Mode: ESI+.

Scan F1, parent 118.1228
strong (>30%): 44.0501 [C2H6N+ (loss of C4H10O)] 72.0809 [C4H10N+ (loss of C2H6O)] 100.1118 [C6H14N+ (loss of H2O)] 45.0340 [C2H5O+ (loss of C4H11N)] 74.0969 [C4H12N+ (loss of C2H4O)]
medium (5-30%): 118.1230 [C6H16NO+ (precursor)] 58.0656 [C3H8N+ (loss of C3H8O)] 59.0731 46.0653 [C2H8N+ (loss of C4H8O)]
weak (<5%): 70.0656 [C4H8N+ (loss of C2H8O)]
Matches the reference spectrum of N,N-Diethylethanolamine. Formula C6H15NO, ion [M+H]+, structure CCN(CC)CCO.

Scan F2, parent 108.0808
strong (>30%): 108.0802 [C7H10N+ (precursor)]
medium (5-30%): 67.0546 [C5H7+ (loss of C2H3N)] 65.0387 [C5H5+ (loss of C2H5N)] 92.0491 [C6H6N+ (loss of CH4)] 93.0562 [C6H7N+•] 42.0336 [C2H4N+ (loss of C5H6)]
weak (<5%): 41.0384 [C3H5+ (loss of C4H5N)] 80.0490 [C5H6N+ (loss of C2H4)] 79.0530 53.0389
[M+H]+ of 2,6-Dimethylpyridine (C7H9N); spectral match. Cc1cccc(C)n1 Alternative with the same formula: 3,5-Dimethylpyridine (Cc1cncc(C)c1).

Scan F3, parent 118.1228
strong (>30%): 44.0499 [C2H6N+ (loss of C4H10O)] 72.0807 [C4H10N+ (loss of C2H6O)] 100.1118 [C6H14N+ (loss of H2O)] 45.0338 [C2H5O+ (loss of C4H11N)] 74.0961 [C4H12N+ (loss of C2H4O)]
medium (5-30%): 118.1224 [C6H16NO+ (precursor)] 58.0650 [C3H8N+ (loss of C3H8O)] 59.0729 46.0649 [C2H8N+ (loss of C4H8O)]
weak (<5%): 42.0337
[M+H]+, C6H15NO, CCN(CC)CCO, N,N-Diethylethanolamine [level 2] Isomers are not excluded.

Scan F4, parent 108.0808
strong (>30%): 108.0808 [C7H10N+ (precursor)]
medium (5-30%): 65.0391 [C5H5+ (loss of C2H5N)] 92.0498 [C6H6N+ (loss of CH4)] 67.0547 [C5H7+ (loss of C2H3N)] 81.0564 41.0388 [C3H5+ (loss of C4H5N)] 80.0495 [C5H6N+ (loss of C2H4)]
weak (<5%): 42.0348 [C2H4N+ (loss of C5H6)] 56.0471 53.0391 106.0637 91.0524
C7H9N, [M+H]+: 2,6-Dimethylpyridine or an isomer (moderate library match). Cc1cccc(C)n1.

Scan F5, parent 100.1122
strong (>30%): 44.0500 [C2H6N+ (loss of C4H8)] 72.0812 [C4H10N+ (loss of C2H4)] 100.1123 [C6H14N+ (precursor)] 58.0292 55.0541 [C4H7+ (loss of C2H7N)]
medium (5-30%): 71.9285 83.0859 [C6H11+ (loss of NH3)] 56.0495 [C3H6N+ (loss of C3H8)] 55.9345 69.0339 42.0350 65.0383 70.0639 [C4H8N+ (loss of C2H6)]
Likely formula C6H13N ([M+H]+, ion C6H14N+). (p = 0.97).
Structure candidates for C6H13N [M+H]+, most likely first: 13% CC1CCCCN1; 6% Cyclohexylamine, NC1CCCCC1; 3% 2,5-dimethylpyrrolidine, CC1CCC(C)N1; 78% other

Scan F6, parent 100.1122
strong (>30%): 44.0499 [C2H6N+ (loss of C4H8)] 55.0544 [C4H7+ (loss of C2H7N)]
medium (5-30%): 100.1132 71.9284 41.0384 [C3H5+ (loss of C3H9N)] 72.0808 [C4H10N+ (loss of C2H4)] 58.0287 42.0341 [C2H4N+ (loss of C4H10)] 69.0308 70.0649 [C4H8N+ (loss of C2H6)] 57.0696 [C4H9+ (loss of C2H5N)] 73.0852 55.9352
weak (<5%): 98.0584
Likely formula C6H13N ([M+H]+, ion C6H14N+). (p = 0.97).
Structure candidates for C6H13N [M+H]+, most likely first: 13% CC1CCCCN1; 6% Cyclohexylamine, NC1CCCCC1; 3% 2,5-dimethylpyrrolidine, CC1CCC(C)N1; 78% other

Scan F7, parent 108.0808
strong (>30%): 108.0807 [C7H10N+ (precursor)]
medium (5-30%): 67.0540 [C5H7+ (loss of C2H3N)] 92.0494 [C6H6N+ (loss of CH4)] 65.0391 [C5H5+ (loss of C2H5N)] 41.0392 [C3H5+ (loss of C4H5N)] 80.0489 [C5H6N+ (loss of C2H4)] 93.0575 [C6H7N+•] 81.0577
weak (<5%): 66.0355 79.0557 42.0345 [C2H4N+ (loss of C5H6)] 51.0232
[M+H]+ of 2,6-Dimethylpyridine (C7H9N); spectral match. Cc1cccc(C)n1 Stereochemistry is not determined.

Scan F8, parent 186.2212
strong (>30%): 186.2211 [C12H28N+ (precursor)] 130.1582 [C8H20N+ (loss of C4H8)]
medium (5-30%): 57.0698 [C4H9+] 74.0965 [C4H12N+]
weak (<5%): 41.0382 [C3H5+] 128.1419
Ion formula C12H28N+; adduct and structure open. (p = 1.00).

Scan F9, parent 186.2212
strong (>30%): 186.2207 [C12H28N+ (precursor)] 57.0700 [C4H9+] 130.1590 [C8H20N+ (loss of C4H8)]
medium (5-30%): 74.0962 [C4H12N+] 41.0387 128.1429 [C8H18N+ (loss of C4H10)] 86.0970 [C5H12N+]
Neutral formula C12H27N ([M+H]+); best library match Tributylamine, SMILES CCCCN(CCCC)CCCC. Stereochemistry is not determined.

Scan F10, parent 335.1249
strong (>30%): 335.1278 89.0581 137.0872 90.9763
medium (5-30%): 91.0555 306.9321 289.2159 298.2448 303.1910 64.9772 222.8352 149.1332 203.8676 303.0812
No annotation.

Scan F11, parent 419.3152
strong (>30%): 149.0228 [C8H5O3+] 71.0860 [C5H11+] 85.1013 [C6H13+]
medium (5-30%): 57.0698 [C4H9+] 43.0544 [C3H7+] 64.9780 293.1736 90.9749 72.0872
weak (<5%): 355.0623 200.9500
Neutral formula C26H42O4 ([M+H]+); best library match Bis(3,5,5-trimethylhexyl) phthalate, SMILES CC(CCOC(=O)c1ccccc1C(=O)OCCC(C)CC(C)(C)C)CC(C)(C)C. The spectrum does not separate it from Maxacalcitol (C=C1C(=CC=C2CCCC3(C)C2CCC3C(C)OCCC(C)(C)O)CC(O)CC1O).

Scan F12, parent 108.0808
strong (>30%): 108.0807 [C7H10N+ (precursor)]
medium (5-30%): 92.0492 [C6H6N+ (loss of CH4)] 67.0541 [C5H7+ (loss of C2H3N)] 80.0492 [C5H6N+ (loss of C2H4)] 42.0340 [C2H4N+ (loss of C5H6)] 41.0389 [C3H5+ (loss of C4H5N)]
weak (<5%): 93.0555 65.0382 [C5H5+ (loss of C2H5N)] 69.0446 45.0321 66.0454 106.0641 78.0417 58.0652
Level 3: C7H9N | [M+H]+ | 2,6-Dimethylpyridine or isomer | Cc1cccc(C)n1.

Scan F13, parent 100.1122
strong (>30%): 44.0500 [C2H6N+ (loss of C4H8)]
medium (5-30%): 55.0546 [C4H7+ (loss of C2H7N)] 58.0290 72.0812 [C4H10N+ (loss of C2H4)] 100.1132 72.9374 45.0341 70.0643 [C4H8N+ (loss of C2H6)] 55.9344
weak (<5%): 42.0339 [C2H4N+ (loss of C4H10)]
Likely formula C6H13N ([M+H]+, ion C6H14N+). (p = 0.97).
Structure candidates for C6H13N [M+H]+, most likely first: 13% CC1CCCCN1; 6% Cyclohexylamine, NC1CCCCC1; 3% 2,5-dimethylpyrrolidine, CC1CCC(C)N1; 78% other

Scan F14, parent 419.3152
strong (>30%): 71.0862 [C5H11+] 85.1011 [C6H13+] 149.0228 [C8H5O3+] 57.0703 [C4H9+]
medium (5-30%): 43.0547 [C3H7+] 323.8381 209.1155
Neutral formula C26H42O4 ([M+H]+); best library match Bis(3,5,5-trimethylhexyl) phthalate, SMILES CC(CCOC(=O)c1ccccc1C(=O)OCCC(C)CC(C)(C)C)CC(C)(C)C. Regioisomers cannot be ruled out by MS2.

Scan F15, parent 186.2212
strong (>30%): 186.2206 [C12H28N+ (precursor)] 130.1585 [C8H20N+ (loss of C4H8)] 57.0699 [C4H9+]
medium (5-30%): 74.0967 [C4H12N+] 41.0388
Neutral formula C12H27N ([M+H]+); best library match Tributylamine, SMILES CCCCN(CCCC)CCCC.

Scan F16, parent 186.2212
strong (>30%): 186.2213 [C12H28N+ (precursor)] 130.1591 [C8H20N+ (loss of C4H8)] 57.0702 [C4H9+]
medium (5-30%): 74.0964 [C4H12N+] 41.0390
weak (<5%): 72.0811 [C4H10N+]
Putatively Tributylamine (C12H27N, [M+H]+): C(CCC)N(CCCC)CCCC Stereochemistry is not determined.

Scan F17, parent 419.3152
strong (>30%): 71.0856 [C5H11+] 149.0226 [C8H5O3+] 57.0702 [C4H9+]
medium (5-30%): 85.1011 [C6H13+] 43.0538 [C3H7+] 64.9775 237.0769 331.1144 87.9824
weak (<5%): 93.0318 402.2115 86.1026
[M+H]+, C26H42O4, c1(C(=O)OCCC(C)CC(C)(C)C)ccccc1C(=O)OCCC(C)CC(C)(C)C, Bis(3,5,5-trimethylhexyl) phthalate [level 2] Could also be Maxacalcitol (C=C1C(=CC=C2CCCC3(C)C2CCC3C(C)OCCC(C)(C)O)CC(O)CC1O).

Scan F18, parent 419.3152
strong (>30%): 71.0857 [C5H11+] 149.0224 [C8H5O3+] 85.1003 [C6H13+]
medium (5-30%): 57.0699 [C4H9+] 43.0549 [C3H7+] 239.0708 355.0587 186.0288
C26H42O4, seen as [M+H]+. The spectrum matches Bis(3,5,5-trimethylhexyl) phthalate, CC(CCOC(=O)c1ccccc1C(=O)OCCC(C)CC(C)(C)C)CC(C)(C)C (MSI level 2). Stereochemistry is not determined.

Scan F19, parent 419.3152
strong (>30%): 71.0859 [C5H11+] 149.0227 [C8H5O3+] 57.0698 [C4H9+] 85.1009 [C6H13+]
medium (5-30%): 43.0548 [C3H7+] 72.0906 239.0795 67.0538 327.8287 86.1037 95.0852 310.8015
weak (<5%): 283.7908
[M+H]+ of Bis(3,5,5-trimethylhexyl) phthalate (C26H42O4); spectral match. CC(CCOC(=O)c1ccccc1C(=O)OCCC(C)CC(C)(C)C)CC(C)(C)C Isomers are not excluded.

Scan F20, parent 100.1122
strong (>30%): 44.0504 [C2H6N+ (loss of C4H8)] 72.0811 [C4H10N+ (loss of C2H4)] 58.0293 55.0540 [C4H7+ (loss of C2H7N)] 71.9294 100.1112 [C6H14N+ (precursor)]
medium (5-30%): 69.0340 72.9372 70.0647 [C4H8N+ (loss of C2H6)] 43.0555 41.0393 [C3H5+ (loss of C3H9N)]
weak (<5%): 67.9361 55.9335
Likely formula C6H13N ([M+H]+, ion C6H14N+). (p = 0.97).
Structure candidates for C6H13N [M+H]+, most likely first: 13% CC1CCCCN1; 6% Cyclohexylamine, NC1CCCCC1; 3% 2,5-dimethylpyrrolidine, CC1CCC(C)N1; 78% other

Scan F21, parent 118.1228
strong (>30%): 44.0500 [C2H6N+ (loss of C4H10O)] 72.0811 [C4H10N+ (loss of C2H6O)] 100.1121 [C6H14N+ (loss of H2O)] 45.0337 [C2H5O+ (loss of C4H11N)] 118.1221 [C6H16NO+ (precursor)] 58.0654 [C3H8N+ (loss of C3H8O)]
medium (5-30%): 59.0732 74.0963 [C4H12N+ (loss of C2H4O)] 46.0653 [C2H8N+ (loss of C4H8O)] 55.9344
N,N-Diethylethanolamine, C6H15NO, [M+H]+, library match (level 2). SMILES C(O)CN(CC)CC Isomers are not excluded.

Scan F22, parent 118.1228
strong (>30%): 44.0497 [C2H6N+ (loss of C4H10O)] 72.0809 [C4H10N+ (loss of C2H6O)] 100.1117 [C6H14N+ (loss of H2O)] 45.0340 [C2H5O+ (loss of C4H11N)]
medium (5-30%): 118.1224 [C6H16NO+ (precursor)] 74.0967 [C4H12N+ (loss of C2H4O)] 58.0653 [C3H8N+ (loss of C3H8O)] 59.0731 46.0657 [C2H8N+ (loss of C4H8O)]
[M+H]+ of N,N-Diethylethanolamine (C6H15NO); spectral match. CCN(CC)CCO.

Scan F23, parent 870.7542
strong (>30%): 573.4866 [C37H65O4+] 870.7490 [C55H100NO6+ (precursor)] 599.4995 [C39H67O4+]
medium (5-30%): 853.7265 [C55H97O6+ (loss of NH3)] 574.4884 57.0714 600.5098 [C39H68O4+•] 598.8398 571.4730 [C37H63O4+] 158.9619 854.7333 472.8930 137.1348 159.9710
[M+NH4]+ of TG 52:5, C55H96O6 (rule-based lipid annotation). Sum composition; the individual chains are not resolved.

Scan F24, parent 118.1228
strong (>30%): 44.0501 [C2H6N+ (loss of C4H10O)] 72.0809 [C4H10N+ (loss of C2H6O)] 100.1124 [C6H14N+ (loss of H2O)] 45.0340 [C2H5O+ (loss of C4H11N)] 74.0968 [C4H12N+ (loss of C2H4O)] 118.1221 [C6H16NO+ (precursor)]
medium (5-30%): 58.0657 [C3H8N+ (loss of C3H8O)] 59.0731 46.0655 [C2H8N+ (loss of C4H8O)]
C6H15NO, seen as [M+H]+. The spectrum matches N,N-Diethylethanolamine, C(C)N(CC)CCO (MSI level 2). Isomers are not excluded.

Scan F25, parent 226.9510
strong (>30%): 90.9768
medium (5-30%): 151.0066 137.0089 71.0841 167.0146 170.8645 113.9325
No annotation.

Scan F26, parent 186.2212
strong (>30%): 186.2211 [C12H28N+ (precursor)] 130.1583 [C8H20N+ (loss of C4H8)] 57.0701 [C4H9+]
medium (5-30%): 74.0961 [C4H12N+] 41.0390
weak (<5%): 86.0967 [C5H12N+] 128.1429 [C8H18N+ (loss of C4H10)]
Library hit: Tributylamine; C12H27N; [M+H]+; CCCCN(CCCC)CCCC.

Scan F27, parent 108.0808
strong (>30%): 108.0809 [C7H10N+ (precursor)]
medium (5-30%): 67.0546 [C5H7+ (loss of C2H3N)] 65.0390 [C5H5+ (loss of C2H5N)] 93.0563 [C6H7N+•] 92.0496 [C6H6N+ (loss of CH4)]
weak (<5%): 78.0331 66.0462 80.0625 53.0376 81.0567 46.0382 42.0332 [C2H4N+ (loss of C5H6)] 80.0513 106.0595
Formula C7H9N, ion [M+H]+. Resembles 2,6-Dimethylpyridine (Cc1cccc(C)n1) but not peak for peak; possibly an isomer.

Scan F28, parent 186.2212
strong (>30%): 186.2211 [C12H28N+ (precursor)] 57.0703 [C4H9+] 130.1593 [C8H20N+ (loss of C4H8)]
medium (5-30%): 41.0393 74.0965 [C4H12N+]
weak (<5%): 86.0959 [C5H12N+] 128.1416
C12H27N, seen as [M+H]+. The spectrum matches Tributylamine, CCCCN(CCCC)CCCC (MSI level 2). No standard was run, so an isomer is possible.

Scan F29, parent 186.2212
strong (>30%): 186.2215 [C12H28N+ (precursor)] 130.1591 [C8H20N+ (loss of C4H8)] 57.0703 [C4H9+]
medium (5-30%): 74.0969 [C4H12N+] 41.0391 [C3H5+]
weak (<5%): 128.1427 [C8H18N+ (loss of C4H10)] 155.8564
Ion formula C12H28N+; adduct and structure open. (p = 1.00).

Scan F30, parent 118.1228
strong (>30%): 44.0500 [C2H6N+ (loss of C4H10O)] 72.0808 [C4H10N+ (loss of C2H6O)] 100.1125 [C6H14N+ (loss of H2O)] 45.0340 [C2H5O+ (loss of C4H11N)] 74.0965 [C4H12N+ (loss of C2H4O)] 118.1220 [C6H16NO+ (precursor)]
medium (5-30%): 58.0651 [C3H8N+ (loss of C3H8O)] 59.0731 46.0656 [C2H8N+ (loss of C4H8O)]
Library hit: N,N-Diethylethanolamine; C6H15NO; [M+H]+; CCN(CC)CCO.

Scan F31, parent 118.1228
strong (>30%): 44.0500 [C2H6N+ (loss of C4H10O)] 72.0811 [C4H10N+ (loss of C2H6O)] 100.1121 [C6H14N+ (loss of H2O)] 45.0340 [C2H5O+ (loss of C4H11N)] 118.1229 [C6H16NO+ (precursor)]
medium (5-30%): 74.0971 [C4H12N+ (loss of C2H4O)] 46.0656 [C2H8N+ (loss of C4H8O)] 58.0655 [C3H8N+ (loss of C3H8O)] 59.0733
Level 2: N,N-Diethylethanolamine | C6H15NO | [M+H]+ | CCN(CC)CCO Isomers are not excluded.

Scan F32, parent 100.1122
strong (>30%): 44.0500 [C2H6N+ (loss of C4H8)] 72.0811 [C4H10N+ (loss of C2H4)] 55.0550 [C4H7+ (loss of C2H7N)]
medium (5-30%): 58.0287 71.9296 100.1119 [C6H14N+ (precursor)] 83.0860 [C6H11+ (loss of NH3)] 82.0647 41.0383 [C3H5+ (loss of C3H9N)]
Likely formula C6H13N ([M+H]+, ion C6H14N+). (p = 0.97).
Structure candidates for C6H13N [M+H]+, most likely first: 13% CC1CCCCN1; 6% Cyclohexylamine, NC1CCCCC1; 3% 2,5-dimethylpyrrolidine, CC1CCC(C)N1; 78% other

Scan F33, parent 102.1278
strong (>30%): 58.0651 [C3H8N+ (loss of C3H8)] 46.0654 [C2H8N+ (loss of C4H8)] 74.0966 [C4H12N+ (loss of C2H4)] 102.1277 [C6H16N+ (precursor)]
medium (5-30%): 72.0815 [C4H10N+ (loss of C2H6)] 44.0500 [C2H6N+ (loss of C4H10)] 57.0706 [C4H9+ (loss of C2H7N)] 41.0386 [C3H5+ (loss of C3H11N)]
Ion formula C6H16N+; adduct and structure open. Likely class: Organonitrogen compounds. (p = 1.00).

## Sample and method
Organism or sample type: Homo sapiens
Mass spectrometer: 6545 Q-TOF LC/MS
Data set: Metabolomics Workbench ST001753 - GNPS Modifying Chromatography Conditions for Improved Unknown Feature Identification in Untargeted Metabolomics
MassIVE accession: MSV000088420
